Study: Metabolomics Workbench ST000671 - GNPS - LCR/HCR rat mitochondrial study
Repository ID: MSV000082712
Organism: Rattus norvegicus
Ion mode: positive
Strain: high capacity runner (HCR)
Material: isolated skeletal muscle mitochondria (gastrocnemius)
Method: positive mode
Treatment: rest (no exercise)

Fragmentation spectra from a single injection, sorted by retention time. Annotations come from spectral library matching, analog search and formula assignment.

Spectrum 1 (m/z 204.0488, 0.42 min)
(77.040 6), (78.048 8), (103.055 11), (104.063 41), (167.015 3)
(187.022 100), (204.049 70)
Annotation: Neutral formula C8H10FNO2S ([M+H]+); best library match 4-(2-Aminoethyl)benzenesulfonyl fluoride, SMILES c1cc(S(=O)(=O)F)ccc1CCN.
Annotated peaks: 77.040: C3H6FO+ | 187.022: C8H8FO2S+ (NH3 lost) | 204.049: C8H11FNO2S+ precursor

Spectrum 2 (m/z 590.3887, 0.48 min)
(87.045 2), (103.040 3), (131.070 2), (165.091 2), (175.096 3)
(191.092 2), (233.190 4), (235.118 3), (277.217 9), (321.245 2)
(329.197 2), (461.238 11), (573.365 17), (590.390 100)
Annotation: C30H56NO10+; most likely C30H52O10 as [M+NH4]+. No structure assigned. Class: Benzene and substituted derivatives. (p = 0.99).
Annotated peaks: 131.070: C6H11O3+ | 165.091: C10H13O2+ | 175.096: C8H15O4+ | 191.092: C8H15O5+ | 233.190: C16H25O+ | 235.118: C10H19O6+ | 321.245: C23H31N+• | 329.197: C17H29O6+ | 461.238: C22H37O10+ | 573.365: C30H53O10+ (NH3 lost) | 590.390: C30H56NO10+ precursor
Chance of each structure for C30H52O10 [M+NH4]+: CC(C)(C)CC(C)(C)c1ccc(OCCOCCOCCOCCOCCOCCOCCOCC(=O)O)cc1 (in silico) 21% | CCCCCCCCc1ccc(OCCOCCOCCOCCOCCOCCOCCOCC(=O)O)cc1 5% | something else 74%

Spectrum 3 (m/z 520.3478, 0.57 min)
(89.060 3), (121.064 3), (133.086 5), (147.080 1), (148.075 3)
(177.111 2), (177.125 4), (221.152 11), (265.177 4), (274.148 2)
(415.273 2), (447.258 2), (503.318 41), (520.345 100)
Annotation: C26H50NO9+; most likely C26H46O9 as [M+NH4]+. No structure assigned. Class: Benzene and substituted derivatives. (p = 0.91).
Annotated peaks: 89.060: C4H9O2+ | 121.064: C8H9O+ | 133.086: C6H13O3+ | 177.111: C8H17O4+ | 221.152: C14H21O2+ | 447.258: C22H39O9+ (C4H11N lost) | 503.318: C26H47O9+ (NH3 lost) | 520.345: C26H50NO9+ precursor
Chance of each structure for C26H46O9 [M+NH4]+: CC(C)(C)c1ccc(OCCOCCOCCOCCOCCOCCOCCOCCO)cc1 (in silico) 22% | something else 78%

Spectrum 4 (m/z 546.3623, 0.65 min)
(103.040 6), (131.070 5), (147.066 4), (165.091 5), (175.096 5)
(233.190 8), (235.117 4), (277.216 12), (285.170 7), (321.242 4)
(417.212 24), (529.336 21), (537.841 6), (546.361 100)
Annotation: C28H52NO9+; most likely C28H48O9 as [M+NH4]+. No structure assigned. (p = 0.96).
Annotated peaks: 131.070: C6H11O3+ | 165.091: C10H13O2+ | 175.096: C8H15O4+ | 233.190: C16H25O+ | 235.117: C10H19O6+ | 277.216: C18H29O2+ | 285.170: C15H25O5+ | 321.242: C20H33O3+ | 417.212: C20H33O9+ | 529.336: C28H49O9+ (NH3 lost) | 546.361: C28H52NO9+ precursor
Chance of each structure for C28H48O9 [M+NH4]+: CC(C)(C)CC(C)(C)c1ccc(OCCOCCOCCOCCOCCOCCOCC(=O)O)cc1 (in silico) 19% | CCCCCCCCc1ccc(OCCOCCOCCOCCOCCOCCOCC(=O)O)cc1 10% | something else 71%

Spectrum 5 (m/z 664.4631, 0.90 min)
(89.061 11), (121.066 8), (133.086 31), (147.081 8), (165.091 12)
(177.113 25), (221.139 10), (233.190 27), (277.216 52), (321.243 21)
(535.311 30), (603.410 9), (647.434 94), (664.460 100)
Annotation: C34H66NO11+; most likely C34H62O11 as [M+NH4]+. No structure assigned. (p = 0.92).
Annotated peaks: 133.086: C6H13O3+ | 147.081: C10H11O+ | 165.091: C10H13O2+ | 221.139: C10H21O5+ | 233.190: C16H25O+ | 277.216: C18H29O2+ | 321.243: C20H33O3+ | 535.311: C26H47O11+ | 603.410: C32H59O10+ (C2H7NO lost) | 647.434: C34H63O11+ (NH3 lost) | 664.460: C34H66NO11+ precursor
Chance of each structure for C34H62O11 [M+NH4]+: Oxtoxynol-10, CC(C)(C)CC(C)(C)c1ccc(OCCOCCOCCOCCOCCOCCOCCOCCOCCOCCO)cc1 47% | CCCCCCCCc1ccc(OCCOCCOCCOCCOCCOCCOCCOCCOCCOCCO)cc1 9% | CCCCCC(C)(C)c1ccc(OCCOCCOCCOCCOCCOCCOCCOCCOCCOCCO)cc1 3% | something else 41%

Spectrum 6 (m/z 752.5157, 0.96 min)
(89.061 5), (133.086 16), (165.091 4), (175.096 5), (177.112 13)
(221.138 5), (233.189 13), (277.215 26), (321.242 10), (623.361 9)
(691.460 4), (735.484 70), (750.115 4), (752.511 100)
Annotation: C38H74NO13+; most likely C38H70O13 as [M+NH4]+. No structure assigned. (p = 0.96).
Annotated peaks: 133.086: C6H13O3+ | 165.091: C10H13O2+ | 175.096: C8H15O4+ | 177.112: C8H17O4+ | 221.138: C10H21O5+ | 233.189: C16H25O+ | 277.215: C18H29O2+ | 321.242: C20H33O3+ | 623.361: C30H55O13+ | 691.460: C36H67O12+ (C2H7NO lost) | 735.484: C38H71O13+ (NH3 lost) | 752.511: C38H74NO13+ precursor
Chance of each structure for C38H70O13 [M+NH4]+: CC(C)(C)CC(C)(C)c1ccc(OCCOCCOCCOCCOCCOCCOCCOCCOCCOCCOCCOCCO)cc1 48% | CCCCCCCCc1ccc(OCCOCCOCCOCCOCCOCCOCCOCCOCCOCCOCCOCCO)cc1 7% | something else 45%

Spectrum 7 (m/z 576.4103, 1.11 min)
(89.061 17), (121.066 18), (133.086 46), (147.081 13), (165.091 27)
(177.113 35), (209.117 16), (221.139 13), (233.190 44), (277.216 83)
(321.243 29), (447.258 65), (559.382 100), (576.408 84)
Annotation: C30H58NO9+; most likely C30H54O9 as [M+NH4]+. No structure assigned. (p = 1.00).
Annotated peaks: 133.086: C6H13O3+ | 147.081: C10H11O+ | 165.091: C10H13O2+ | 209.117: C12H17O3+ | 221.139: C10H21O5+ | 233.190: C16H25O+ | 277.216: C18H29O2+ | 447.258: C22H39O9+ | 559.382: C30H55O9+ (NH3 lost) | 576.408: C30H58NO9+ precursor
Chance of each structure for C30H54O9 [M+NH4]+: Anapoe-X-114, CC(C)(C)CC(C)(C)c1ccc(OCCOCCOCCOCCOCCOCCOCCOCCO)cc1 49% | something else 51%

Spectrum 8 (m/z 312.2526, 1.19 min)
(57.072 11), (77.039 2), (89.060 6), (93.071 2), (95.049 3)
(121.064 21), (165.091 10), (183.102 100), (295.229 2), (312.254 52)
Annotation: The ion is C18H34NO3+. (p = 0.98).
Annotated peaks: 121.064: C8H9O+ | 165.091: C10H13O2+ | 183.102: C10H15O3+ | 312.254: C18H34NO3+ precursor

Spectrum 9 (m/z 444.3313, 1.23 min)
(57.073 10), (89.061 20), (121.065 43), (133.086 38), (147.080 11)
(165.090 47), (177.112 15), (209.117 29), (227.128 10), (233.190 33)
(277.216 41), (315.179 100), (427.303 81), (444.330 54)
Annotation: C24H46NO6+; most likely C24H42O6 as [M+NH4]+. No structure assigned. (p = 0.95).
Annotated peaks: 121.065: C8H9O+ | 147.080: C10H11O+ | 165.090: C10H13O2+ | 209.117: C12H17O3+ | 227.128: C12H19O4+ | 233.190: C16H25O+ | 315.179: C16H27O6+ | 427.303: C24H43O6+ (NH3 lost) | 444.330: C24H46NO6+ precursor
Chance of each structure for C24H42O6 [M+NH4]+: CC(C)(C)CC(C)(C)c1ccc(OCCOCCOCCOCCOCCO)cc1 57% | CCCCCC(C)(C)c1ccc(OCCOCCOCCOCCOCCO)cc1 5% | something else 38%

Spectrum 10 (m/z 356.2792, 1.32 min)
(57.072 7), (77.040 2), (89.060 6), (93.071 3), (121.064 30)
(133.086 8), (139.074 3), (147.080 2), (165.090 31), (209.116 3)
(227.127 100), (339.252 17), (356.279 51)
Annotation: The ion is C20H38NO4+. Class: Benzene and substituted derivatives. (p = 1.00).
Annotated peaks: 121.064: C8H9O+ | 165.090: C10H13O2+ | 227.127: C12H19O4+ | 339.252: C20H35O4+ (NH3 lost) | 356.279: C20H38NO4+ precursor

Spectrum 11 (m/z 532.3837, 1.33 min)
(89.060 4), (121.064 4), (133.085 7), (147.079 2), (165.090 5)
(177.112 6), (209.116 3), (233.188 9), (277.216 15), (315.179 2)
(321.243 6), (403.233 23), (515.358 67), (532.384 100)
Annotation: C28H54NO8+; most likely C28H50O8 as [M+NH4]+. No structure assigned. (p = 1.00).
Annotated peaks: 121.064: C8H9O+ | 165.090: C10H13O2+ | 209.116: C12H17O3+ | 233.188: C16H25O+ | 277.216: C18H29O2+ | 403.233: C20H35O8+ | 515.358: C28H51O8+ (NH3 lost) | 532.384: C28H54NO8+ precursor
Chance of each structure for C28H50O8 [M+NH4]+: CC(C)(C)CC(C)(C)c1ccc(OCCOCCOCCOCCOCCOCCOCCO)cc1 59% | CCCCCC(C)(C)c1ccc(OCCOCCOCCOCCOCCOCCOCCO)cc1 3% | something else 38%

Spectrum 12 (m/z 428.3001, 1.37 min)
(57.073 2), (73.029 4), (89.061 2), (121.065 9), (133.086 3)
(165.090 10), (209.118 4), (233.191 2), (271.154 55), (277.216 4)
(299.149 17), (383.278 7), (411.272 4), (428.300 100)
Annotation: The ion is C23H42NO6+. (p = 0.98).
Annotated peaks: 121.065: C8H9O+ | 165.090: C10H13O2+ | 271.154: C14H23O5+ | 277.216: C18H29O2+ | 299.149: C15H23O6+ | 383.278: C22H39O5+ (CH3NO lost) | 411.272: C23H39O6+ (NH3 lost) | 428.300: C23H42NO6+ precursor

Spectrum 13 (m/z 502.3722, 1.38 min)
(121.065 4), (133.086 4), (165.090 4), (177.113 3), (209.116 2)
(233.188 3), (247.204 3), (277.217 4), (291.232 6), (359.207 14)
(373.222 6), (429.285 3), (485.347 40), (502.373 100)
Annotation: C27H52NO7+; most likely C27H48O7 as [M+NH4]+. No structure assigned. (p = 0.88).
Annotated peaks: 121.065: C8H9O+ | 165.090: C10H13O2+ | 209.116: C12H17O3+ | 233.188: C16H25O+ | 247.204: C17H27O+ | 359.207: C18H31O7+ | 373.222: C19H33O7+ | 429.285: C23H41O7+ (C4H11N lost) | 485.347: C27H49O7+ (NH3 lost) | 502.373: C27H52NO7+ precursor
Chance of each structure for C27H48O7 [M+NH4]+: CCCCCCC(C)(C)c1ccc(OCCOCCOCCOCCOCCOCCO)cc1 13% | CCCCCCCCCc1ccc(OCCOCCOCCOCCOCCOCCO)cc1 12% | something else 75%

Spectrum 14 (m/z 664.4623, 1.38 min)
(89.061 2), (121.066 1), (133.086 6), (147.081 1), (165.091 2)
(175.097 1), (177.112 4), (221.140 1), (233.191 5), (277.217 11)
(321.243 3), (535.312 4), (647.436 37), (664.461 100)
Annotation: C34H66NO11+; most likely C34H62O11 as [M+NH4]+. No structure assigned. Class: Benzene and substituted derivatives. (p = 0.94).
Annotated peaks: 133.086: C6H13O3+ | 165.091: C10H13O2+ | 177.112: C8H17O4+ | 233.191: C16H25O+ | 277.217: C18H29O2+ | 321.243: C20H33O3+ | 535.312: C26H47O11+ | 647.436: C34H63O11+ (NH3 lost) | 664.461: C34H66NO11+ precursor
Chance of each structure for C34H62O11 [M+NH4]+: Oxtoxynol-10, CC(C)(C)CC(C)(C)c1ccc(OCCOCCOCCOCCOCCOCCOCCOCCOCCOCCO)cc1 48% | something else 52%

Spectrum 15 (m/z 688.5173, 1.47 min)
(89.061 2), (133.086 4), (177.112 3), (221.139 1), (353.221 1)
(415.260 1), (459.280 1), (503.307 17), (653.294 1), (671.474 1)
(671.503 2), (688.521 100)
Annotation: C34H74NO12+; most likely C34H70O12 as [M+NH4]+. No structure assigned. Class: Organooxygen compounds. (p = 0.95).
Annotated peaks: 133.086: C6H13O3+ | 177.112: C8H17O4+ | 459.280: C20H43O11+ | 503.307: C22H47O12+ | 688.521: C34H74NO12+ precursor
Chance of each structure for C34H70O12 [M+NH4]+: CCCCCCCCCCCCOCCOCCOCCOCCOCCOCCOCCOCCOCCOCCOCCO 15% | CCCCCCCCCCC(C)OCCOCCOCCOCCOCCOCCOCCOCCOCCOCCOCCO (in silico) 5% | something else 80%

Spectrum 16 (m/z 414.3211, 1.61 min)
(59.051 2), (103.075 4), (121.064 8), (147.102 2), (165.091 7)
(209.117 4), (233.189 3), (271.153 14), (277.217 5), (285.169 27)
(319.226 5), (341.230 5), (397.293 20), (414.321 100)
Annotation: The ion is C23H44NO5+. (p = 0.95).
Annotated peaks: 103.075: C5H11O2+ | 121.064: C8H9O+ | 147.102: C7H15O3+ | 165.091: C10H13O2+ | 209.117: C12H17O3+ | 271.153: C14H23O5+ | 285.169: C15H25O5+ | 319.226: C20H31O3+ (C3H13NO2 lost) | 341.230: C19H33O5+ (C4H11N lost) | 397.293: C23H41O5+ (NH3 lost) | 414.321: C23H44NO5+ precursor

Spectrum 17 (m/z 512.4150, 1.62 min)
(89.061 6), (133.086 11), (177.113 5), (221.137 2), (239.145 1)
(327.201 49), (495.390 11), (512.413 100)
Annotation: C26H58NO8+; most likely C26H54O8 as [M+NH4]+. No structure assigned. (p = 0.97).
Annotated peaks: 133.086: C6H13O3+ | 177.113: C8H17O4+ | 327.201: C14H31O8+ | 495.390: C26H55O8+ (NH3 lost) | 512.413: C26H58NO8+ precursor
Chance of each structure for C26H54O8 [M+NH4]+: Dodecylheptaglycol, CCCCCCCCCCCCOCCOCCOCCOCCOCCOCCOCCO 18% | CCCCCCCCCCC(C)OCCOCCOCCOCCOCCOCCOCCO (in silico) 7% | CCCCCCCC(CCCC)OCCOCCOCCOCCOCCOCCOCCO 6% | something else 69%

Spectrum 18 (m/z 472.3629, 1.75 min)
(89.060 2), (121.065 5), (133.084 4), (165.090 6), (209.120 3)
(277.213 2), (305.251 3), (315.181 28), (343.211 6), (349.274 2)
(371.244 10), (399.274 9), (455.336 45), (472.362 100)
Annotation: C26H50NO6+; most likely C26H46O6 as [M+NH4]+. No structure assigned. Class: Benzene and substituted derivatives. (p = 0.94).
Annotated peaks: 121.065: C8H9O+ | 165.090: C10H13O2+ | 315.181: C16H27O6+ | 343.211: C18H31O6+ | 399.274: C22H39O6+ (C4H11N lost) | 455.336: C26H47O6+ (NH3 lost) | 472.362: C26H50NO6+ precursor

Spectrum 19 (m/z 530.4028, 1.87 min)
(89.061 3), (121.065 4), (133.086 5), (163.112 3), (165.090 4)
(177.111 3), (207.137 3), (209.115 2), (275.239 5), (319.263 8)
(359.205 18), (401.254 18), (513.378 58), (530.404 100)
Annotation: C29H56NO7+; most likely C29H52O7 as [M+NH4]+. No structure assigned. (p = 0.98).
Annotated peaks: 121.065: C8H9O+ | 163.112: C11H15O+ | 165.090: C10H13O2+ | 207.137: C13H19O2+ | 359.205: C18H31O7+ | 401.254: C21H37O7+ | 513.378: C29H53O7+ (NH3 lost) | 530.404: C29H56NO7+ precursor

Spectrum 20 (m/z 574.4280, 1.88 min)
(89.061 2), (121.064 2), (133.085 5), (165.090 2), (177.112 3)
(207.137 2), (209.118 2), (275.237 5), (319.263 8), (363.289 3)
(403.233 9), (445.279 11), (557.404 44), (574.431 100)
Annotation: C31H60NO8+; most likely C31H56O8 as [M+NH4]+. No structure assigned. (p = 0.99).
Annotated peaks: 121.064: C8H9O+ | 165.090: C10H13O2+ | 207.137: C13H19O2+ | 275.237: C19H31O+ | 403.233: C20H35O8+ | 445.279: C23H41O8+ | 557.404: C31H57O8+ (NH3 lost) | 574.431: C31H60NO8+ precursor

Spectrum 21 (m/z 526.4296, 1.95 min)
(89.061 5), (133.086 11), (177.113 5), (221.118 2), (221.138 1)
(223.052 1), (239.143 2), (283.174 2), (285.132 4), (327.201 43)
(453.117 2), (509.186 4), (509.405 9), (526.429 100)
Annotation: C27H60NO8+; most likely C27H56O8 as [M+NH4]+. No structure assigned. (p = 0.92).
Annotated peaks: 283.174: C12H27O7+ | 327.201: C14H31O8+ | 509.405: C27H57O8+ (NH3 lost) | 526.429: C27H60NO8+ precursor

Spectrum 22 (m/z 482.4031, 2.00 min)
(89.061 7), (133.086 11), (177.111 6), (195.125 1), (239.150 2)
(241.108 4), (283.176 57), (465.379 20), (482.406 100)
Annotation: C25H56NO7+; most likely C25H52O7 as [M+NH4]+. No structure assigned. (p = 0.94).
Annotated peaks: 283.176: C12H27O7+ | 465.379: C25H53O7+ (NH3 lost) | 482.406: C25H56NO7+ precursor
Chance of each structure for C25H52O7 [M+NH4]+: CCCCCCCCCCCCCOCCOCCOCCOCCOCCOCCO 22% | CCCCCCCCCCCC(C)OCCOCCOCCOCCOCCOCCO (in silico) 10% | something else 68%

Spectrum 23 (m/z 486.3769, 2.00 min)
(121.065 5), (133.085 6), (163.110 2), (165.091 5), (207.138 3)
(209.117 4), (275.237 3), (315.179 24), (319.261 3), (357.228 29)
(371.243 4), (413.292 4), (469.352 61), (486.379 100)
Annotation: C27H52NO6+; most likely C27H48O6 as [M+NH4]+. No structure assigned. Class: Benzene and substituted derivatives. (p = 0.99).
Annotated peaks: 121.065: C8H9O+ | 165.091: C10H13O2+ | 207.138: C13H19O2+ | 209.117: C12H17O3+ | 315.179: C16H27O6+ | 357.228: C19H33O6+ | 371.243: C20H35O6+ | 469.352: C27H49O6+ (NH3 lost) | 486.379: C27H52NO6+ precursor
Chance of each structure for C27H48O6 [M+NH4]+: CC(C)c1cc(C(C)(C)CC(C)(C)C)ccc1OCCOCCOCCOCCOCCO (in silico) 11% | something else 89%

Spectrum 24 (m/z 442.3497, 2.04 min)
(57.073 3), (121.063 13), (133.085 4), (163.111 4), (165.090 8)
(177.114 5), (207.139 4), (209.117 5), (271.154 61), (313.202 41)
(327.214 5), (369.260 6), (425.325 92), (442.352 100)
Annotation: C25H48NO5+; most likely C25H44O5 as [M+NH4]+. No structure assigned. (p = 0.96).
Annotated peaks: 163.111: C11H15O+ | 165.090: C10H13O2+ | 207.139: C13H19O2+ | 209.117: C12H17O3+ | 271.154: C14H23O5+ | 327.214: C18H31O5+ | 425.325: C25H45O5+ (NH3 lost) | 442.352: C25H48NO5+ precursor

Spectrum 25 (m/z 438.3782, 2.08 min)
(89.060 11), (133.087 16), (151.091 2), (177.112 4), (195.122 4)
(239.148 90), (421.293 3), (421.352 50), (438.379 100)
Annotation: C23H52NO6+; most likely C23H48O6 as [M+NH4]+. No structure assigned. (p = 0.98).
Annotated peaks: 195.122: C8H19O5+ | 239.148: C10H23O6+ | 421.352: C23H49O6+ (NH3 lost) | 438.379: C23H52NO6+ precursor
Chance of each structure for C23H48O6 [M+NH4]+: 2-[2-[2-[2-(2-tridecoxyethoxy)ethoxy]ethoxy]ethoxy]ethanol, CCCCCCCCCCCCCOCCOCCOCCOCCOCCO 20% | CCCCCCCCCCCC(C)OCCOCCOCCOCCOCCO (in silico) 8% | CC(C)CC(C)CCCC(C)CCOCCOCCOCCOCCOCCO 3% | something else 69%

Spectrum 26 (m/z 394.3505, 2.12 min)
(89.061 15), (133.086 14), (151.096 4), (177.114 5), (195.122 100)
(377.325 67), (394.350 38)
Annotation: C21H48NO5+; most likely C21H44O5 as [M+NH4]+. No structure assigned. Class: Organooxygen compounds. (p = 0.95).
Annotated peaks: 195.122: C8H19O5+ | 377.325: C21H45O5+ (NH3 lost) | 394.350: C21H48NO5+ precursor
Chance of each structure for C21H44O5 [M+NH4]+: 2-[2-[2-(2-tridecoxyethoxy)ethoxy]ethoxy]ethanol, CCCCCCCCCCCCCOCCOCCOCCOCCO 26% | 2-[2-[2-[2-(11-methyldodecoxy)ethoxy]ethoxy]ethoxy]ethanol, CC(C)CCCCCCCCCCOCCOCCOCCOCCO 3% | something else 71%

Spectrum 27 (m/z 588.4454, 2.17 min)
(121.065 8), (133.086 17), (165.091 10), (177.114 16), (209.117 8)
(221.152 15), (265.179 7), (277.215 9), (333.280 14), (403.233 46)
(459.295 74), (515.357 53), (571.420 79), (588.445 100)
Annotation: The ion is C32H62NO8+. (p = 0.97).
Annotated peaks: 121.065: C8H9O+ | 165.091: C10H13O2+ | 209.117: C12H17O3+ | 265.179: C16H25O3+ | 277.215: C18H29O2+ | 403.233: C20H35O8+ | 459.295: C24H43O8+ | 515.357: C28H51O8+ (C4H11N lost) | 571.420: C32H59O8+ (NH3 lost) | 588.445: C32H62NO8+ precursor

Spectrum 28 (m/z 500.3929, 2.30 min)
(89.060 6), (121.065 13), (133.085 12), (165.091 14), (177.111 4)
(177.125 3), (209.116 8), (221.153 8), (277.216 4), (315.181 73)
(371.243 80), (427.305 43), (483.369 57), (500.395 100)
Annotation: C28H54NO6+; most likely C28H50O6 as [M+NH4]+. No structure assigned. Class: Benzene and substituted derivatives. (p = 1.00).
Annotated peaks: 121.065: C8H9O+ | 165.091: C10H13O2+ | 209.116: C12H17O3+ | 221.153: C14H21O2+ | 315.181: C16H27O6+ | 371.243: C20H35O6+ | 427.305: C24H43O6+ (C4H11N lost) | 483.369: C28H51O6+ (NH3 lost) | 500.395: C28H54NO6+ precursor

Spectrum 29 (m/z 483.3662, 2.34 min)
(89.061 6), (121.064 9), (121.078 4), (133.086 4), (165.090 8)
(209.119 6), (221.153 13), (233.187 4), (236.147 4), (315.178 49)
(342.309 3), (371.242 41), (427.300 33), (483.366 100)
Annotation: The ion is C28H51O6+. This ion alone may not settle the call. (p = 0.93).
Annotated peaks: 121.064: C8H9O+ | 165.090: C10H13O2+ | 221.153: C14H21O2+ | 315.178: C16H27O6+ | 371.242: C20H35O6+ | 483.366: C28H51O6+ precursor

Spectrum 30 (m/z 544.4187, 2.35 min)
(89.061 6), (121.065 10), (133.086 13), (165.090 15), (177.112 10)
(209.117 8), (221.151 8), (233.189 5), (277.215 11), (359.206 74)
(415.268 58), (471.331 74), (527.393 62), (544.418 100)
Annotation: C30H58NO7+; most likely C30H54O7 as [M+NH4]+. No structure assigned. Class: Benzene and substituted derivatives. (p = 0.94).
Annotated peaks: 121.065: C8H9O+ | 165.090: C10H13O2+ | 209.117: C12H17O3+ | 233.189: C16H25O+ | 277.215: C18H29O2+ | 359.206: C18H31O7+ | 415.268: C22H39O7+ | 471.331: C26H47O7+ (C4H11N lost) | 527.393: C30H55O7+ (NH3 lost) | 544.418: C30H58NO7+ precursor
Chance of each structure for C30H54O7 [M+NH4]+: CC(C)(C)CC(C)(C)c1ccc(OCCOCCOCCOCCOCCOCCO)c(C(C)(C)C)c1 (in silico) 11% | something else 89%

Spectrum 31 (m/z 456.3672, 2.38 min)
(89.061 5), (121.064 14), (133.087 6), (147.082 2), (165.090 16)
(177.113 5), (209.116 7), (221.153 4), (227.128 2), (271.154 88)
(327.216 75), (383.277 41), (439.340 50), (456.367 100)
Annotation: C26H50NO5+; most likely C26H46O5 as [M+NH4]+. No structure assigned. Class: Benzene and substituted derivatives. (p = 0.98).
Annotated peaks: 121.064: C8H9O+ | 165.090: C10H13O2+ | 209.116: C12H17O3+ | 221.153: C14H21O2+ | 271.154: C14H23O5+ | 327.216: C18H31O5+ | 383.277: C22H39O5+ (C4H11N lost) | 439.340: C26H47O5+ (NH3 lost) | 456.367: C26H50NO5+ precursor

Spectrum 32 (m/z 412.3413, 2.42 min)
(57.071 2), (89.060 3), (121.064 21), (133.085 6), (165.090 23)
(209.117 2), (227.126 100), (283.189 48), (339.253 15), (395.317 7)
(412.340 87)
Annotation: The ion is C24H46NO4+. (p = 1.00).
Annotated peaks: 121.064: C8H9O+ | 165.090: C10H13O2+ | 227.126: C12H19O4+ | 283.189: C16H27O4+ | 339.253: C20H35O4+ (C4H11N lost) | 395.317: C24H43O4+ (NH3 lost) | 412.340: C24H46NO4+ precursor

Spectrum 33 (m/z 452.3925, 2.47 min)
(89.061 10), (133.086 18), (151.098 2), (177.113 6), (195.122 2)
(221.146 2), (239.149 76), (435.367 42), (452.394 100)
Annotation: C24H54NO6+; most likely C24H50O6 as [M+NH4]+. No structure assigned. (p = 0.98).
Annotated peaks: 239.149: C10H23O6+ | 435.367: C24H51O6+ (NH3 lost) | 452.394: C24H54NO6+ precursor
Chance of each structure for C24H50O6 [M+NH4]+: CCCCCCCCCCCCCCOCCOCCOCCOCCOCCO 43% | CCCCCCCCCCCCC(C)OCCOCCOCCOCCOCCO (in silico) 5% | something else 52%
